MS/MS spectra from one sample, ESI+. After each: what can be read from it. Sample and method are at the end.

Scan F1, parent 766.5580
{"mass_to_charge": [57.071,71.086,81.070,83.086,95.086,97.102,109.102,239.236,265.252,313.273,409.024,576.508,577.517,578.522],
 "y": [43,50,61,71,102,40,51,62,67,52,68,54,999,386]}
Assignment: PG 34:1, C40H77O10P, [M+NH4]+; phosphatidylglycerol (or its isomer BMP) by its class-specific fragments. Only the total of carbons and double bonds is known. It comes off at 13.5 min.
Peak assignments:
265.252: C18H33O+
109.102: C8H13+
97.102: C7H13+
95.086: C7H11+
83.086: C6H11+
81.070: C6H9+
71.086: C5H11+
57.071: C4H9+

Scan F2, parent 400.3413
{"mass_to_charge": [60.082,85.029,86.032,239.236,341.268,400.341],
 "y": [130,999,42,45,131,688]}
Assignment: Lipid CAR 16:0 (C23H45NO4, [M+H]+), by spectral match. The spectrum gives chain length, not branching or attachment site. It comes off at 14.7 min.
Peak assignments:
400.341: C23H46NO4+ precursor
85.029: C4H5O2+
60.082: C3H10N+

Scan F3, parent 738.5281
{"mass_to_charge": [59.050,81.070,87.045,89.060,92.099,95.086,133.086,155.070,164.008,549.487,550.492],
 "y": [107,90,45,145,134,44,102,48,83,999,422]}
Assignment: Lipid: PG 32:1 (C38H73O10P, [M+NH4]+). Only the total of carbons and double bonds is known. It comes off at 13.9 min.
Peak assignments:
155.070: C8H11O3+
95.086: C7H11+
87.045: C4H7O2+
81.070: C6H9+
59.050: C3H7O+

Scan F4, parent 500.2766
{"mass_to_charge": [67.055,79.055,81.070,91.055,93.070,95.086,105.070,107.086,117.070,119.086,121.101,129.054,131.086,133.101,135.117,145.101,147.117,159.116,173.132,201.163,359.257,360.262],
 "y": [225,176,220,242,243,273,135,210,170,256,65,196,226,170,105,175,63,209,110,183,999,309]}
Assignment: Lipid: LPE 20:5 (C25H42NO7P, [M+H]+). It comes off at 13.9 min.
Peak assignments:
173.132: C13H17+
147.117: C11H15+
145.101: C11H13+
135.117: C10H15+
133.101: C10H13+
131.086: C10H11+
129.054: C6H9O3+
121.101: C9H13+
119.086: C9H11+
117.070: C9H9+
107.086: C8H11+
105.070: C8H9+
95.086: C7H11+
93.070: C7H9+
91.055: C7H7+
81.070: C6H9+
79.055: C6H7+
67.055: C5H7+

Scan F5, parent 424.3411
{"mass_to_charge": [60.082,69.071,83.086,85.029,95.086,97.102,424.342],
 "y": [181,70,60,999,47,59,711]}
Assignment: C25H45NO4, seen as [M+H]+: CAR 18:2. The chain is known only by its carbons and double bonds. Belongs to acylcarnitine. It comes off at 14.1 min.
Peak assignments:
424.342: C25H46NO4+ precursor
97.102: C7H13+
95.086: C7H11+
85.029: C4H5O2+
83.086: C6H11+
69.071: C5H9+
60.082: C3H10N+

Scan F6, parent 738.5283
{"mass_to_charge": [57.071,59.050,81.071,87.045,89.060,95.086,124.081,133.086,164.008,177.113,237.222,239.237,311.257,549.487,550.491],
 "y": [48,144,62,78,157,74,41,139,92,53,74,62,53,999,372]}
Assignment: Lipid: PG 32:1 (C38H73O10P, [M+NH4]+). It comes off at 14.4 min.
Peak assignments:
239.237: C16H31O+
237.222: C16H29O+
95.086: C7H11+
87.045: C4H7O2+
81.071: C6H9+
59.050: C3H7O+
57.071: C4H9+

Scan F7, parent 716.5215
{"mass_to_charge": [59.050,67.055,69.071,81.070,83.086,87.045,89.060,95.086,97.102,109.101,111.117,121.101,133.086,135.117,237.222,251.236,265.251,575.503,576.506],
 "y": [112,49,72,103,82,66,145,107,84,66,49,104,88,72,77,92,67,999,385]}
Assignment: Lipid: PE 34:2 (C39H74NO8P, [M+H]+). It comes off at 14.1 min.
Peak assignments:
237.222: C16H29O+
135.117: C10H15+
121.101: C9H13+
111.117: C8H15+
109.101: C8H13+
97.102: C7H13+
95.086: C7H11+
87.045: C4H7O2+
83.086: C6H11+
81.070: C6H9+
69.071: C5H9+
67.055: C5H7+
59.050: C3H7O+

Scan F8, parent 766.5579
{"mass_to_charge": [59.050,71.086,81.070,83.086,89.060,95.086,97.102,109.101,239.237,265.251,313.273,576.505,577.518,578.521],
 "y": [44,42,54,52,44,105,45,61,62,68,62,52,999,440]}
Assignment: Level 3: PG 34:1 | C40H77O10P | [M+NH4]+. It comes off at 14.5 min.
Peak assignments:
109.101: C8H13+
97.102: C7H13+
95.086: C7H11+
83.086: C6H11+
81.070: C6H9+
71.086: C5H11+
59.050: C3H7O+

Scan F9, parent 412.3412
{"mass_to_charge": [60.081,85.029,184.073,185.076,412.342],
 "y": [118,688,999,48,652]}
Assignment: [M+H]+ of CAR 17:1, C24H45NO4 (rule-based lipid annotation). Double-bond position and branching are not determined. It comes off at 14.6 min.
Peak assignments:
412.342: C24H46NO4+ precursor
184.073: C9H12O4+•
85.029: C4H5O2+
60.081: C3H10N+

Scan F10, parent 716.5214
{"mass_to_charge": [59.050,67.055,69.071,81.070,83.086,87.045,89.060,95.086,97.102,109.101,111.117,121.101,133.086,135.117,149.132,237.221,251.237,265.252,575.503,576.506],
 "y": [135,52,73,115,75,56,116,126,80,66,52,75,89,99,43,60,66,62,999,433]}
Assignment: phosphatidylethanolamine; PE 34:2; C39H74NO8P; [M+H]+. It comes off at 14.9 min.
Peak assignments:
251.237: C17H31O+
149.132: C11H17+
135.117: C10H15+
121.101: C9H13+
111.117: C8H15+
109.101: C8H13+
97.102: C7H13+
95.086: C7H11+
87.045: C4H7O2+
83.086: C6H11+
81.070: C6H9+
69.071: C5H9+
67.055: C5H7+
59.050: C3H7O+

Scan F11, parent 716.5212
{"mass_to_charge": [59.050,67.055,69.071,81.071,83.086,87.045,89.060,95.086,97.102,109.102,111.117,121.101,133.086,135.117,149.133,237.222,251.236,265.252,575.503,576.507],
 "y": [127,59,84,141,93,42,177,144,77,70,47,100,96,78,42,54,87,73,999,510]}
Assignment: Level 3: PE 34:2 | C39H74NO8P | [M+H]+. Only the total of carbons and double bonds is known. It comes off at 14.5 min.
Peak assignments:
237.222: C16H29O+
149.133: C11H17+
135.117: C10H15+
121.101: C9H13+
111.117: C8H15+
109.102: C8H13+
97.102: C7H13+
95.086: C7H11+
87.045: C4H7O2+
83.086: C6H11+
81.071: C6H9+
69.071: C5H9+
67.055: C5H7+
59.050: C3H7O+

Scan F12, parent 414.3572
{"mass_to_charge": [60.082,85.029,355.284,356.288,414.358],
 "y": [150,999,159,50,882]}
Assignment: Lipid: CAR 17:0 (C24H47NO4, [M+H]+). It comes off at 15.0 min.
Peak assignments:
414.358: C24H48NO4+ precursor
85.029: C4H5O2+
60.082: C3H10N+

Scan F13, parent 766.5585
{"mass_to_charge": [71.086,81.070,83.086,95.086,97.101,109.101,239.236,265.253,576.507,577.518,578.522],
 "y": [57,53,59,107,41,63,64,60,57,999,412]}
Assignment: Level 3: PG 34:1 | C40H77O10P | [M+NH4]+. Sum composition; the individual chains are not resolved. It comes off at 14.9 min.
Peak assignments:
265.253: C18H33O+
109.101: C8H13+
97.101: C7H13+
95.086: C7H11+
83.086: C6H11+
81.070: C6H9+
71.086: C5H11+

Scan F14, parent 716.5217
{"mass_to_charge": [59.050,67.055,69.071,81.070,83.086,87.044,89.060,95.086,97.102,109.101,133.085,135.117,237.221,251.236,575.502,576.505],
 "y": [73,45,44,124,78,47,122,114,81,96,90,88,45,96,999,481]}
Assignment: phosphatidylethanolamine; PE 34:2; C39H74NO8P; [M+H]+. Only the total of carbons and double bonds is known. It comes off at 13.2 min.
Peak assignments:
135.117: C10H15+
109.101: C8H13+
97.102: C7H13+
95.086: C7H11+
87.044: C4H7O2+
83.086: C6H11+
81.070: C6H9+
69.071: C5H9+
67.055: C5H7+
59.050: C3H7O+

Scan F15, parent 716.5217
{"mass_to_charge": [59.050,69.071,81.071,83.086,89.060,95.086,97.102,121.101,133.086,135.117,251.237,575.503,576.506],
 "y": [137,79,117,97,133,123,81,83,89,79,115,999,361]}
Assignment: [M+H]+ of PE 34:2, C39H74NO8P (rule-based lipid annotation). It comes off at 13.5 min.
Peak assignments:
251.237: C17H31O+
135.117: C10H15+
121.101: C9H13+
97.102: C7H13+
95.086: C7H11+
83.086: C6H11+
81.071: C6H9+
69.071: C5H9+
59.050: C3H7O+

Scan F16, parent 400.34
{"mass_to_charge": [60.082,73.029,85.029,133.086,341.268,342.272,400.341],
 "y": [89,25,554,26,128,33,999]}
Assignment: Lipid: CAR 16:0 (C23H45NO4, [M+H]+). Branching and the place of the chain on the backbone are not determined. It comes off at 14.5 min.
Peak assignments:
400.341: C23H46NO4+ precursor
85.029: C4H5O2+
73.029: C3H5O2+
60.082: C3H10N+

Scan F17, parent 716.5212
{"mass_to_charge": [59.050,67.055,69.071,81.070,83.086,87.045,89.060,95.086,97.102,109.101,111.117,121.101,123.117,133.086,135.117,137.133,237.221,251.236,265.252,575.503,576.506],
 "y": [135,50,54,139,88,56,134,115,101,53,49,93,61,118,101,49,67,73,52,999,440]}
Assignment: phosphatidylethanolamine; PE 34:2; C39H74NO8P; [M+H]+. Sum composition; the individual chains are not resolved. It comes off at 14.3 min.
Peak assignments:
575.503: C37H67O4+
265.252: C18H33O+
137.133: C10H17+
135.117: C10H15+
123.117: C9H15+
121.101: C9H13+
111.117: C8H15+
109.101: C8H13+
97.102: C7H13+
95.086: C7H11+
87.045: C4H7O2+
83.086: C6H11+
81.070: C6H9+
69.071: C5H9+
67.055: C5H7+
59.050: C3H7O+

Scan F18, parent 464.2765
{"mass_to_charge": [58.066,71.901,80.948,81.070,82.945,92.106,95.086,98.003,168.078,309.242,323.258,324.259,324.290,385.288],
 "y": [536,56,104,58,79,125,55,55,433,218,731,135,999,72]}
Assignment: LPE 17:2, C22H42NO7P, [M+H]+; lysophosphatidylethanolamine by its class-specific fragments. It comes off at 13.8 min.
Peak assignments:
324.290: C20H38NO2+
323.258: C20H35O3+
168.078: C5H15NO3P+
95.086: C7H11+
81.070: C6H9+
58.066: C3H8N+

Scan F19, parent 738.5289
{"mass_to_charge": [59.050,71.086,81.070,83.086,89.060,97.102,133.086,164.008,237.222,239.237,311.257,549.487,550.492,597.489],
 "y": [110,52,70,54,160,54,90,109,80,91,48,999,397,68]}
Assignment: Lipid: PG 32:1 (C38H73O10P, [M+NH4]+). Only the total of carbons and double bonds is known. It comes off at 15.0 min.
Peak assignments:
597.489: C32H70O7P+
239.237: C16H31O+
237.222: C16H29O+
97.102: C7H13+
83.086: C6H11+
81.070: C6H9+
71.086: C5H11+
59.050: C3H7O+

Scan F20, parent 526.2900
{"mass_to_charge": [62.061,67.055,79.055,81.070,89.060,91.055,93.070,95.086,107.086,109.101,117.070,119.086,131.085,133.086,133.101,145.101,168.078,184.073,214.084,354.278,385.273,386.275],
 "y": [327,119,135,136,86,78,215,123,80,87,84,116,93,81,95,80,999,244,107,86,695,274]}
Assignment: Level 4: C27H45NO7P+. It comes off at 14.9 min.
Peak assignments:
214.084: C6H17NO5P+
184.073: C5H15NO4P+
168.078: C5H15NO3P+
145.101: C11H13+
133.101: C10H13+
131.085: C10H11+
119.086: C9H11+
117.070: C9H9+
109.101: C8H13+
107.086: C8H11+
95.086: C7H11+
93.070: C7H9+
91.055: C7H7+
81.070: C6H9+
79.055: C6H7+
67.055: C5H7+
62.061: C2H8NO+

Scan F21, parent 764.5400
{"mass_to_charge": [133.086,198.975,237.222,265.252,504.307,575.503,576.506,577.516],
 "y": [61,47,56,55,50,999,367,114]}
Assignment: [M+NH4]+ of PG 34:2, C40H75O10P (rule-based lipid annotation). Sum composition; the individual chains are not resolved. It comes off at 15.0 min.
Peak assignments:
265.252: C18H33O+
237.222: C16H29O+

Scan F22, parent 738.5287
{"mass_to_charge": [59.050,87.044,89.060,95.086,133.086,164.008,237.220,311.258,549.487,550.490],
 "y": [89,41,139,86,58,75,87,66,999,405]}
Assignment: phosphatidylglycerol (or its isomer BMP); PG 32:1; C38H73O10P; [M+NH4]+. Only the total of carbons and double bonds is known. It comes off at 14.1 min.
Peak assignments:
549.487: C35H65O4+
311.258: C19H35O3+
95.086: C7H11+
87.044: C4H7O2+
59.050: C3H7O+

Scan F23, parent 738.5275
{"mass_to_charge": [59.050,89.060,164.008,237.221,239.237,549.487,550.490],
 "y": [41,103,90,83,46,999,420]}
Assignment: Level 3: PG 32:1 | C38H73O10P | [M+NH4]+. Only the total of carbons and double bonds is known. It comes off at 13.5 min.
Peak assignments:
549.487: C35H65O4+
239.237: C16H31O+
237.221: C16H29O+
59.050: C3H7O+

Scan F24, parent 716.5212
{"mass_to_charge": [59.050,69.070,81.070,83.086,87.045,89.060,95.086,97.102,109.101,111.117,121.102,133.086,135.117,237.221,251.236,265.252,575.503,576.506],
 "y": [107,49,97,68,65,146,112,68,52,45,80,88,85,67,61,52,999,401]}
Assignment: phosphatidylethanolamine; PE 34:2; C39H74NO8P; [M+H]+. Sum composition; the individual chains are not resolved. It comes off at 14.7 min.
Peak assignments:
237.221: C16H29O+
135.117: C10H15+
121.102: C9H13+
111.117: C8H15+
109.101: C8H13+
97.102: C7H13+
95.086: C7H11+
87.045: C4H7O2+
83.086: C6H11+
81.070: C6H9+
69.070: C5H9+
59.050: C3H7O+

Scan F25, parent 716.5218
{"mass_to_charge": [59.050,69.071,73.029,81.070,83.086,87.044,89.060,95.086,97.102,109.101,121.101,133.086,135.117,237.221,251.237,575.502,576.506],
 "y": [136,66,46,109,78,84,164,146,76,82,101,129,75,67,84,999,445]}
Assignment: phosphatidylethanolamine; PE 34:2; C39H74NO8P; [M+H]+. Only the total of carbons and double bonds is known. It comes off at 13.9 min.
Peak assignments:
251.237: C17H31O+
135.117: C10H15+
121.101: C9H13+
109.101: C8H13+
97.102: C7H13+
95.086: C7H11+
87.044: C4H7O2+
83.086: C6H11+
81.070: C6H9+
73.029: C3H5O2+
69.071: C5H9+
59.050: C3H7O+

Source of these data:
Source: Theonella swinhoei
Mass spectrometer: Q Exactive
Preparation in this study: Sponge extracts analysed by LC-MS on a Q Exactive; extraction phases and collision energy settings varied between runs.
Sample metadata: material: sponge tissue
Title: Theonella swinhoei (white chemotype)
